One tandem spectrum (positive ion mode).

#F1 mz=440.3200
{81.0698 : 500 <C6H9+>; 95.0853 : 999 <C7H11+>; 107.0854 : 568 <C8H11+>; 109.1010 : 683 <C8H13+>; 119.0853 : 575 <C9H11+>; 121.1010 : 495 <C9H13+>; 133.1008 : 481 <C10H13+>; 135.1164 : 441 <C10H15+>; 145.1009 : 460 <C11H13+>; 147.1166 : 534 <C11H15+>; 149.0957 : 459 <C10H13O+>; 159.1165 : 535 <C12H15+>; 161.1322 : 516 <C12H17+>; 173.1323 : 585 <C13H17+>; 175.1482 : 568 <C13H19+>; 187.1480 : 661 <C14H19+>; 189.1639 : 420 <C14H21+>; 440.3195 : 371 <precursor>}
Call: Ion C25H46NO3S+; neutral C25H45NO3S, RDBE 4; structure open. It comes off at 323 s.

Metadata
Species: Mus musculus
Mass spectrometer: Q Exactive
Preparation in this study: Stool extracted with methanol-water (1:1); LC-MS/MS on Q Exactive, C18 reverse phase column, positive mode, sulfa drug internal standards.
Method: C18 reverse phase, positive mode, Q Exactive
Material: stool
Latitude and longitude as deposited: 42.06 N, 87.67 W
Extract: methanol-water (1:1)
Treatment: MV
Sleep: sleep deprivation
Strain: C57BL/6N
Time: pre sleep deprivation
Title: ONR Primary - Stool
Repository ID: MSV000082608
